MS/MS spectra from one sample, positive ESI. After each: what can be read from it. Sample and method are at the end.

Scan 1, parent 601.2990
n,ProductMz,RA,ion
1,55.054,25,C4H7+
2,57.070,10,C4H9+
3,71.086,16,C5H11+
4,81.070,8,C6H9+
5,83.049,100,C5H7O+
6,85.102,6,C6H13+
7,155.143,10,C10H19O+
8,191.072,5,
9,209.081,9,C11H13O4+
10,265.178,16,C14H26NaO3+
11,501.244,7,C26H38NaO8+
C31H46NaO10+; most likely C31H46O10 as [M+Na]+. No structure assigned. Estimated probability 0.91. RT 5.1 min.
Chance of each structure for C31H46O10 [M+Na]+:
  CC=C(C)C(=O)OC(c1cc(OC)c2c(c1)OCO2)C(C)OC(=O)C(C)(O)C(C)OC(=O)CCCCCCCCC (in silico) (22%)
  none of these (78%)

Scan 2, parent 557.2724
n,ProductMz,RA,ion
1,55.055,2,C4H7+
2,83.049,12,C5H7O+
3,291.123,25,C16H19O5+
4,292.127,2,
5,372.102,1,
6,373.100,2,
7,374.100,2,
8,457.220,19,
9,557.272,100,precursor
C29H42NaO9+; most likely C29H42O9 as [M+Na]+. No structure assigned. Estimated probability 0.93. RT 5.2 min.

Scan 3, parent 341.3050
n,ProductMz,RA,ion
1,41.039,8,C3H5+
2,43.054,23,C3H7+
3,55.054,6,C4H7+
4,57.034,17,C3H5O+
5,57.070,100,C4H9+
6,67.055,19,C5H7+
7,69.070,34,C5H9+
8,71.086,77,C5H11+
9,73.064,7,C4H9O+
10,81.070,18,C6H9+
11,83.085,13,C6H11+
12,85.100,29,C6H13+
13,95.085,9,C7H11+
14,97.101,9,C7H13+
15,109.101,29,C8H13+
16,117.093,7,
17,267.268,5,C18H35O+
18,285.276,12,
19,341.306,22,precursor
The ion is C21H41O3+. Estimated probability 1.00. RT 5.2 min.

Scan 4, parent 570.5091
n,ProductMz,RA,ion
1,45.032,5,
2,89.059,7,
3,97.098,2,
4,280.264,2,C18H34NO+
5,314.266,6,
6,344.279,12,C19H38NO4+
7,534.488,11,C34H64NO3+
8,552.499,44,C34H66NO4+
9,553.410,3,
10,553.497,4,
11,567.802,3,
12,568.774,2,
13,570.508,100,precursor
The ion is C34H68NO5+. Likely class: Sphingolipids. Estimated probability 0.99. RT 5.7 min.

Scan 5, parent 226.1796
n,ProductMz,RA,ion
1,71.049,29,C4H7O+
2,79.052,18,
3,81.069,84,C6H9+
4,83.048,15,C5H7O+
5,86.058,27,
6,95.084,72,
7,99.968,19,
8,107.083,50,
9,109.100,11,C8H13+
10,111.080,25,C7H11O+
11,112.076,10,C6H10NO+
12,114.090,19,
13,121.100,21,C9H13+
14,125.096,16,C8H13O+
15,131.086,37,C10H11+
16,147.115,48,
17,149.132,16,C11H17+
18,161.133,16,C12H17+
19,163.149,16,
20,165.133,7,
21,168.134,23,
22,173.131,100,C13H17+
23,185.042,12,
24,191.141,29,
25,208.167,24,
26,221.061,7,
27,226.177,8,
The ion is C13H24NO2+. Estimated probability 0.99. RT 4.9 min.

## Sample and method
Species: Thapsia garganica
Preparation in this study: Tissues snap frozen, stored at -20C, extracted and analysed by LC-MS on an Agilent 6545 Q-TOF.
Title: Thapsia Chemical Defense
Tags: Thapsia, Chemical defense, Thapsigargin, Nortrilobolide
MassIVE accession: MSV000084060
